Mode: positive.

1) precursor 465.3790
85.1006:15 [C6H13+]
89.0588:100
133.0850:65
177.1114:31
183.2106:12 [C13H27+]
239.1491:10
255.2321:48
256.2346:11
283.1751:23
465.3794:10 [C25H53O7+ precursor]
Interpretation: C25H53O7+; most likely C25H52O7 as [M+H]+. No structure assigned. Likely class: Organooxygen compounds. (p = 0.98). Eluted at 362 s.
Ranked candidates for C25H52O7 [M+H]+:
CCCCCCCCCCCCCOCCOCCOCCOCCOCCOCCO (0.26)
CC(C)CCCCCCCCCCOCCOCCOCCOCCOCCOCCO (0.04)
something else (0.70)

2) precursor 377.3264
85.1003:16 [C6H13+]
89.0585:100
90.0614:7
107.0696:12 [C4H11O3+]
113.1314:8 [C8H17+]
133.0847:49
151.0961:16 [C6H15O4+]
177.1125:12
195.1222:57 [C8H19O5+ loss of C13H26]
377.3281:16 [C21H45O5+ precursor]
Interpretation: C21H45O5+; most likely C21H44O5 as [M+H]+. No structure assigned. Likely class: Organooxygen compounds. (p = 0.99). Eluted at 362 s.
Ranked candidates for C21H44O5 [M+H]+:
2-[2-[2-(2-tridecoxyethoxy)ethoxy]ethoxy]ethanol, CCCCCCCCCCCCCOCCOCCOCCOCCO (0.43)
2-[2-[2-[2-(11-methyldodecoxy)ethoxy]ethoxy]ethoxy]ethanol, CC(C)CCCCCCCCCCOCCOCCOCCOCCO (0.05)
something else (0.52)

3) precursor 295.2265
81.0681:21
93.0688:19 [C7H9+]
95.0844:26 [C7H11+]
107.0853:23 [C8H11+ loss of C10H20O3]
109.0992:22
121.0982:17
135.1151:16
159.1172:15
259.2048:17 [C18H27O+ loss of 2 H2O]
277.2159:100 [C18H29O2+ loss of H2O]
Interpretation: Composition C18H31O3+; not identified further. (p = 1.00). Eluted at 292 s.

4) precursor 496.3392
86.0605:4 [C4H8NO+]
86.0958:14 [C5H12N+]
104.1062:32 [C5H14NO+]
124.9986:15 [C2H6O4P+]
184.0727:75 [C5H15NO4P+]
185.0760:4
327.2883:4 [C20H39O3+ loss of C4H12NO4P]
478.3312:6
493.3161:4
496.3395:100 [C24H51NO7P+ precursor]
Interpretation: [M+H]+ of LPC 16:0, C24H50NO7P (rule-based lipid annotation). Eluted at 300 s.

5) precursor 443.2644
81.0690:20 [C6H9+]
93.0689:22 [C7H9+]
95.0851:43 [C7H11+]
119.0834:26
121.1011:39 [C9H13+]
133.1010:31 [C10H13+]
135.1165:19 [C10H15+]
147.1165:45 [C11H15+]
203.1789:100 [C15H23+]
263.2042:23
Interpretation: C23H39O8+; most likely C23H38O8 as [M+H]+. No structure assigned. (p = 0.92). Eluted at 279 s.

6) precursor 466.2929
81.0695:6 [C6H9+]
155.0092:8 [C3H8O5P+]
294.2778:14 [C19H36NO+ loss of C3H9O6P]
313.2685:12
325.2723:100 [C20H37O3+ loss of C2H8NO4P]
326.2781:17
405.2389:5 [C20H38O6P+ loss of C2H7NO]
448.2871:8
464.2768:8
466.2926:12 [C22H45NO7P+ precursor]
Interpretation: LPE 17:1, C22H44NO7P, [M+H]+; lysophosphatidylethanolamine by its class-specific fragments. Eluted at 282 s.

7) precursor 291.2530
85.1002:25 [C6H13+]
89.0588:100
90.0629:11
99.1158:11 [C7H15+ loss of C9H20O4]
107.0694:20 [C4H11O3+ loss of C12H24O]
133.0857:25
151.0952:81 [C6H15O4+ loss of C10H20]
160.1292:5
271.2811:8
289.2920:5
Interpretation: C16H35O4+; most likely C16H34O4 as [M+H]+. No structure assigned. Likely class: Organooxygen compounds. (p = 0.95). Eluted at 283 s.
Ranked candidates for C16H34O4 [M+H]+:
2-[2-(2-decoxyethoxy)ethoxy]ethanol, CCCCCCCCCCOCCOCCOCCO (0.30)
2-[2-[2-(8-methylnonoxy)ethoxy]ethoxy]ethanol, CC(C)CCCCCCCOCCOCCOCCO (0.16)
2-[2-[2-(7-methylnonoxy)ethoxy]ethoxy]ethanol, CCC(C)CCCCCCOCCOCCOCCO (0.06)
2-[2-[2-(3-methylnonoxy)ethoxy]ethoxy]ethanol, CCCCCCC(C)CCOCCOCCOCCO (0.06)
something else (0.42)

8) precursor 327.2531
81.0695:73 [C6H9+]
83.0840:16
95.0844:100 [C7H11+]
109.0997:35
111.1160:15 [C8H15+]
123.1169:53 [C9H15+]
125.1340:20
137.1300:32
151.1519:16
207.2118:34
Interpretation: Composition C19H35O4+; not identified further. (p = 0.98). Eluted at 350 s.

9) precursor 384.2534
81.0684:5
86.0948:9
95.0858:5 [C7H11+]
131.0484:19 [C9H7O+]
135.0430:62 [C8H7O2+]
161.0589:6 [C10H9O2+]
187.0752:5 [C12H11O2+ loss of C12H23NO]
283.1674:11 [C19H23O2+ loss of C5H11NO]
311.1629:5 [C20H23O3+ loss of C4H11N]
384.2512:100 [C24H34NO3+ precursor]
Interpretation: Composition C24H34NO3+; not identified further. Likely class: Benzodioxoles. (p = 1.00). Eluted at 349 s.

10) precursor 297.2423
81.0693:20 [C6H9+]
95.0846:32 [C7H11+]
109.0995:16
135.1160:17 [C10H15+ loss of C8H18O3]
153.1266:39 [C10H17O+ loss of C8H16O2]
169.1576:26 [C11H21O+ loss of C7H12O2]
183.1373:100 [C11H19O2+ loss of C7H14O]
251.2361:51 [C17H31O+ loss of CH2O2]
261.2249:11
279.2303:58 [C18H31O2+ loss of H2O]
Interpretation: Composition C18H33O3+; not identified further. (p = 1.00). Eluted at 320 s.

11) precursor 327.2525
81.0675:29
82.0714:26
83.0847:25 [C6H11+]
95.0847:49 [C7H11+]
109.1014:100 [C8H13+]
123.1158:74 [C9H15+]
151.1485:23
207.2093:29 [C15H27+ loss of C4H8O4]
304.2256:27
325.2716:38
Interpretation: Composition C19H35O4+; not identified further. (p = 0.95). Eluted at 348 s.

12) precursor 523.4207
85.1001:17 [C6H13+]
89.0588:100
113.1318:8 [C8H17+]
133.0854:82
177.1122:36
197.2251:11 [C14H29+]
221.1387:7
285.2786:11 [C18H37O2+]
327.2004:15 [C14H31O8+ loss of C14H28]
523.4219:8 [C28H59O8+ precursor]
Interpretation: C28H59O8+; most likely C28H58O8 as [M+H]+. No structure assigned. Likely class: Organooxygen compounds. (p = 0.95). Eluted at 383 s.
Ranked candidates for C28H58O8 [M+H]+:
CCCCCCCCCCCCCCOCCOCCOCCOCCOCCOCCOCCO (0.45)
something else (0.55)

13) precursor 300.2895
83.0838:6
85.1016:5 [C6H13+]
95.0844:6 [C7H11+]
97.1005:4 [C7H13+]
141.1259:6 [C9H17O+ loss of C9H21NO]
239.2347:5
258.2785:5 [C16H36NO+ loss of C2H2O]
282.2786:11 [C18H36NO+ loss of H2O]
283.2630:21 [C18H35O2+ loss of NH3]
300.2893:100 [C18H38NO2+ precursor]
Interpretation: C18H38NO2+; most likely C18H37NO2 as [M+H]+. No structure assigned. (p = 0.98). Eluted at 349 s.
Ranked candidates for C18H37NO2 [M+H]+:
Palmitoylethanolamide, CCCCCCCCCCCCCCCC(=O)NCCO (0.30)
N-(16-hydroxyhexadecyl)acetamide, CC(=O)NCCCCCCCCCCCCCCCCO (0.05)
2-aminoethyl hexadecanoate, CCCCCCCCCCCCCCCC(=O)OCCN (0.03)
something else (0.62)

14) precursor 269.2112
81.0694:47 [C6H9+ loss of C10H20O3]
93.0701:40 [C7H9+ loss of C9H20O3]
95.0858:95 [C7H11+ loss of C9H18O3]
109.1002:31 [C8H13+ loss of C8H16O3]
121.1016:89 [C9H13+ loss of C7H16O3]
135.1157:74 [C10H15+ loss of C6H14O3]
191.1782:100 [C14H23+ loss of C2H6O3]
209.1876:69
251.1994:43 [C16H27O2+ loss of H2O]
269.2100:74 [C16H29O3+ precursor]
Interpretation: Composition C16H29O3+; not identified further. (p = 0.99). Eluted at 281 s.

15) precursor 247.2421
81.0682:5
93.0691:6 [C7H9+ loss of C11H22]
95.0847:11 [C7H11+ loss of C11H20]
107.0858:6 [C8H11+ loss of C10H20]
121.0998:19 [C9H13+ loss of C9H18]
135.1152:16 [C10H15+ loss of C8H16]
149.1314:12 [C11H17+ loss of C7H14]
177.1627:12 [C13H21+ loss of C5H10]
191.1791:5 [C14H23+ loss of C4H8]
247.2415:100 [C18H31+ precursor]
Interpretation: Composition C18H31+; not identified further. (p = 1.00). Eluted at 327 s.

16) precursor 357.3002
81.0691:13 [C6H9+]
95.0847:17 [C7H11+]
109.1006:12 [C8H13+]
121.1004:17 [C9H13+]
135.1160:16 [C10H15+]
247.2416:38 [C18H31+ loss of C3H10O4]
265.2524:100 [C18H33O+ loss of C3H8O3]
266.2560:19
339.2893:55
340.2921:13
Interpretation: C21H40O4, seen as [M+H]+: MG 18:1. Belongs to monoacylglycerol. Eluted at 386 s.

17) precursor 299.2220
81.0702:48 [C6H9+]
95.0842:79 [C7H11+]
97.0998:19 [C7H13+]
99.0801:32 [C6H11O+]
109.1008:100 [C8H13+ loss of C9H18O4]
123.1158:30 [C9H15+ loss of C8H16O4]
179.1795:75 [C13H23+ loss of C4H8O4]
279.2314:20
280.2318:21
284.2967:22
Interpretation: Composition C17H31O4+; not identified further. (p = 0.93). Eluted at 311 s.

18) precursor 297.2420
81.0681:14
109.1000:12 [C8H13+ loss of C10H20O3]
139.1111:12 [C9H15O+ loss of C9H18O2]
141.1262:11 [C9H17O+ loss of C9H16O2]
169.1580:31 [C11H21O+ loss of C7H12O2]
183.1367:100 [C11H19O2+ loss of C7H14O]
184.1400:12
251.2357:66 [C17H31O+ loss of CH2O2]
261.2209:11 [C18H29O+ loss of 2 H2O]
279.2297:41 [C18H31O2+ loss of H2O]
Interpretation: Composition C18H33O3+; not identified further. (p = 0.99). Eluted at 318 s.

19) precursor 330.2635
76.0385:100 [C2H6NO2+]
83.0840:9
97.1004:13 [C7H13+]
121.1006:13 [C9H13+]
135.1170:12 [C10H15+ loss of C8H21NO4]
219.2114:28
237.2211:18 [C16H29O+ loss of C2H7NO3]
312.2532:68 [C18H34NO3+ loss of H2O]
313.2586:10
330.2629:8 [C18H36NO4+ precursor]
Interpretation: Level 2: 3-hydroxyhexadecanoyl glycine | C18H35NO4 | [M+H]+ | CCCCCCCCCCCCCC(O)CC(=O)NCC(=O)O Branching and double-bond position are not determined by this spectrum. Class: Carboxylic acids and derivatives. Eluted at 300 s.

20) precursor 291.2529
85.0984:9
89.0586:100
107.0687:14
133.0843:11
141.1622:10 [C10H21+ loss of C6H14O4]
151.0960:44 [C6H15O4+ loss of C10H20]
152.0999:11
253.2705:12
271.2789:8
289.2921:10
Interpretation: C16H35O4+; most likely C16H34O4 as [M+H]+. No structure assigned. Likely class: Organooxygen compounds. (p = 0.98). Eluted at 284 s.
Ranked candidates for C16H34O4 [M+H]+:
2-[2-(2-decoxyethoxy)ethoxy]ethanol, CCCCCCCCCCOCCOCCOCCO (0.39)
2-[2-[2-(3-methylnonoxy)ethoxy]ethoxy]ethanol, CCCCCCC(C)CCOCCOCCOCCO (0.04)
2-[2-[2-(6-methylnonoxy)ethoxy]ethoxy]ethanol, CCCC(C)CCCCCOCCOCCOCCO (0.03)
something else (0.54)

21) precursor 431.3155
133.1011:15 [C10H13+]
147.1163:16 [C11H15+]
157.1001:23 [C12H13+]
159.1162:18 [C12H15+]
253.1950:38
271.2049:100 [C19H27O+ loss of C8H16O3]
272.2100:19
355.2638:17
413.3047:76 [C27H41O3+ loss of H2O]
431.3134:58 [C27H43O4+ precursor]
Interpretation: C27H43O4+; most likely C27H42O4 as [M+H]+. No structure assigned. Likely class: Steroids and steroid derivatives. (p = 0.97). Eluted at 299 s.

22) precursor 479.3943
85.1002:17 [C6H13+]
89.0588:100
99.1157:8 [C7H15+]
127.1466:6 [C9H19+]
133.0846:67
177.1118:30
197.2259:10 [C14H29+]
239.1488:6
283.1745:20 [C12H27O7+ loss of C14H28]
479.3918:8 [C26H55O7+ precursor]
Interpretation: C26H55O7+; most likely C26H54O7 as [M+H]+. No structure assigned. Likely class: Organooxygen compounds. (p = 0.99). Eluted at 385 s.
Ranked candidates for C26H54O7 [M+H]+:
3,6,9,12,15,18-Hexaoxadotriacontan-1-ol, CCCCCCCCCCCCCCOCCOCCOCCOCCOCCOCCO (0.47)
something else (0.53)

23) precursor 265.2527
81.0694:14 [C6H9+ loss of C12H24O]
83.0853:18 [C6H11+ loss of C12H22O]
95.0842:14 [C7H11+ loss of C11H22O]
97.1008:17 [C7H13+ loss of C11H20O]
109.1007:15 [C8H13+ loss of C10H20O]
121.1007:14 [C9H13+ loss of C9H20O]
135.1157:14 [C10H15+ loss of C8H18O]
149.1317:12 [C11H17+ loss of C7H16O]
247.2415:55 [C18H31+ loss of H2O]
265.2526:100 [C18H33O+ precursor]
Interpretation: Composition C18H33O+; not identified further. Likely class: Fatty Acyls. (p = 1.00). Eluted at 326 s.

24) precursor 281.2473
81.0689:53 [C6H9+]
83.0848:89 [C6H11+ loss of C12H22O2]
95.0845:60 [C7H11+ loss of C11H22O2]
97.1002:100 [C7H13+ loss of C11H20O2]
109.1004:32 [C8H13+ loss of C10H20O2]
111.1163:47 [C8H15+ loss of C10H18O2]
119.0852:31 [C9H11+ loss of C9H22O2]
161.1327:37
245.2255:84 [C18H29+ loss of 2 H2O]
263.2353:70 [C18H31O+ loss of H2O]
Interpretation: C18H33O2+; most likely C18H32O2 as [M+H]+. No structure assigned. Likely class: Fatty Acyls. (p = 0.83). Eluted at 385 s.

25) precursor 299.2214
81.0697:63 [C6H9+]
95.0849:100 [C7H11+]
97.1006:34 [C7H13+]
109.1002:89 [C8H13+ loss of C9H18O4]
121.1013:18 [C9H13+ loss of C8H18O4]
123.1162:79 [C9H15+ loss of C8H16O4]
137.1336:17
179.1786:62 [C13H23+ loss of C4H8O4]
279.2310:41
284.2933:18
Interpretation: C17H31O4+; most likely C17H30O4 as [M+H]+. No structure assigned. (p = 0.92). Eluted at 310 s.

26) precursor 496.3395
86.0598:3
86.0954:9 [C5H12N+]
104.1061:42 [C5H14NO+]
124.9992:18 [C2H6O4P+]
184.0732:72 [C5H15NO4P+]
185.0758:4
313.2738:3
327.2881:5 [C20H39O3+ loss of C4H12NO4P]
478.3330:6
496.3401:100 [C24H51NO7P+ precursor]
Interpretation: LPC 16:0, C24H50NO7P, [M+H]+; lysophosphatidylcholine by its class-specific fragments. Eluted at 299 s.

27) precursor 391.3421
85.1005:18 [C6H13+]
89.0590:100
99.1158:7 [C7H15+]
107.0694:13 [C4H11O3+]
132.1013:6
133.0851:51
151.0966:9 [C6H15O4+]
177.1125:14
195.1223:54 [C8H19O5+ loss of C14H28]
391.3402:18 [C22H47O5+ precursor]
Interpretation: Level 3: related to the [M+H]+ ion of 3,6,9,12-Tetraoxatetracosan-1-ol, CCCCCCCCCCCCOCCOCCOCCOCCO, with +C2H4 (+28.0313 Da). Likely C22H46O5, observed as [M+H]+. Suggests C2H4 more (chain two carbons longer, or two methyls). The link is tentative. Eluted at 387 s.

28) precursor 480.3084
155.0107:5
198.0543:3
216.0618:6 [C5H15NO6P+]
265.2498:3
308.2946:10 [C20H38NO+ loss of C3H9O6P]
339.2892:100
340.2927:19
419.2554:6 [C21H40O6P+ loss of C2H7NO]
462.2967:8 [C23H45NO6P+ loss of H2O]
480.3083:10 [C23H47NO7P+ precursor]
Interpretation: lysophosphatidylethanolamine; LPE 18:1; C23H46NO7P; [M+H]+. Eluted at 300 s.

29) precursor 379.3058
85.1009:19 [C6H13+]
89.0592:100 [C4H9O2+]
133.0851:83 [C6H13O3+]
134.0874:9
141.1645:7
151.0965:11 [C6H15O4+]
177.1121:19 [C8H17O4+]
195.1239:7
239.1488:91 [C10H23O6+ loss of C10H20]
240.1519:11
Interpretation: C20H43O6+; most likely C20H42O6 as [M+H]+. No structure assigned. Likely class: Organooxygen compounds. (p = 0.98). Eluted at 285 s.
Ranked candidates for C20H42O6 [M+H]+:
2-[2-[2-[2-(2-decoxyethoxy)ethoxy]ethoxy]ethoxy]ethanol, CCCCCCCCCCOCCOCCOCCOCCOCCO (0.43)
CCCCCCCCC(C)OCCOCCOCCOCCOCCO (0.17)
CCCCCCC(C)CCOCCOCCOCCOCCOCCO (0.04)
something else (0.36)

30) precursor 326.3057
81.0689:9 [C6H9+]
83.0845:7 [C6H11+]
95.0847:9 [C7H11+]
97.1001:8 [C7H13+]
109.1002:11 [C8H13+]
135.1146:7
137.1325:7 [C10H17+ loss of C10H23NO2]
308.2957:13
309.2784:24 [C20H37O2+ loss of NH3]
326.3053:100 [C20H40NO2+ precursor]
Interpretation: Composition C20H40NO2+; not identified further. Likely class: Organonitrogen compounds. (p = 1.00). Eluted at 361 s.

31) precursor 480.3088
155.0097:4
165.0914:3
216.0630:7 [C5H15NO6P+]
265.2524:3
308.2947:11
339.2895:100
340.2922:19
419.2559:7
462.2985:7
480.3088:11 [C23H47NO7P+ precursor]
Interpretation: Lipid: LPE 18:1 (C23H46NO7P, [M+H]+). Eluted at 298 s.

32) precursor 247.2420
79.0538:6 [C6H7+ loss of C12H24]
93.0712:5
95.0830:11
107.0844:11 [C8H11+ loss of C10H20]
121.1014:18 [C9H13+ loss of C9H18]
135.1171:11 [C10H15+ loss of C8H16]
137.1321:7 [C10H17+ loss of C8H14]
149.1311:17 [C11H17+ loss of C7H14]
163.1478:19 [C12H19+ loss of C6H12]
247.2410:100 [C18H31+ precursor]
Interpretation: Composition C18H31+; not identified further. (p = 1.00). Eluted at 328 s.

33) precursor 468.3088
95.0847:4
155.0091:4 [C3H8O5P+]
216.0625:8 [C5H15NO6P+]
296.2950:11
327.2891:100 [C20H39O3+ loss of C2H8NO4P]
328.2930:16
407.2444:15
450.2975:6 [C22H45NO6P+ loss of H2O]
465.2816:7
468.3102:8 [C22H47NO7P+ precursor]
Interpretation: Level 3: LPE 17:0 | C22H46NO7P | [M+H]+. Eluted at 308 s.

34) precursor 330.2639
76.0383:100 [C2H6NO2+]
83.0842:6 [C6H11+]
121.1009:9 [C9H13+]
135.1150:6
149.1303:6
219.2098:10 [C16H27+ loss of C2H9NO4]
220.2146:6
237.2180:13
312.2520:26 [C18H34NO3+ loss of H2O]
313.2560:10
Interpretation: 3-hydroxyhexadecanoyl glycine, C18H35NO4, [M+H]+, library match (level 2). SMILES C(CCCCCCCCCCC)CC(O)CC(=O)NCC(=O)O Chain isomers are possible. Compound class: Carboxylic acids and derivatives. Eluted at 300 s.

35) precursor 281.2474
81.0691:59 [C6H9+]
83.0845:98 [C6H11+ loss of C12H22O2]
95.0855:86 [C7H11+ loss of C11H22O2]
97.1005:100 [C7H13+ loss of C11H20O2]
109.1011:45 [C8H13+ loss of C10H20O2]
111.1167:46 [C8H15+ loss of C10H18O2]
119.0852:30 [C9H11+ loss of C9H22O2]
123.1168:38 [C9H15+ loss of C9H18O2]
245.2259:72 [C18H29+ loss of 2 H2O]
263.2379:82
Interpretation: Composition C18H33O2+; not identified further. Likely class: Fatty Acyls. (p = 1.00). Eluted at 386 s.

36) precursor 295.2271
93.0690:12 [C7H9+]
95.0849:12 [C7H11+]
99.0798:34 [C6H11O+ loss of C12H20O2]
121.1008:19 [C9H13+ loss of C9H18O3]
135.1163:25 [C10H15+ loss of C8H16O3]
161.1317:11 [C12H17+ loss of C6H14O3]
179.1425:100 [C12H19O+ loss of C6H12O2]
180.1458:11
277.2163:77
278.2187:15
Interpretation: Lipid FA 18:3;O (C18H30O3, [M+H]+), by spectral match. (fatty acid). Eluted at 296 s.

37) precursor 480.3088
81.0696:9 [C6H9+]
97.1003:8 [C7H13+]
109.0999:9 [C8H13+]
137.1324:8 [C10H17+]
165.0913:40
205.1218:12 [C13H17O2+]
339.2891:100 [C21H39O3+ loss of C2H8NO4P]
340.2903:17
425.3410:27
426.3437:9
Interpretation: Lipid: LPE 18:1 (C23H46NO7P, [M+H]+). Eluted at 293 s.

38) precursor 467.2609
95.0859:2 [C7H11+]
123.1187:2
149.1319:2 [C11H17+]
327.2891:18 [C20H39O3+ loss of C3HNaO5]
328.2918:2
347.2189:4
407.2402:17
408.2438:3
465.2801:5
467.2612:100 [C23H40NaO8+ precursor]
Interpretation: C23H40NaO8+; most likely C23H40O8 as [M+Na]+. No structure assigned. (p = 0.94). Eluted at 301 s.

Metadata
Source: Homo sapiens
MS platform: maXis
Material: feces (swab extract)
Extract: 90% ethanol
Study: AMG 500 09202016
Tags: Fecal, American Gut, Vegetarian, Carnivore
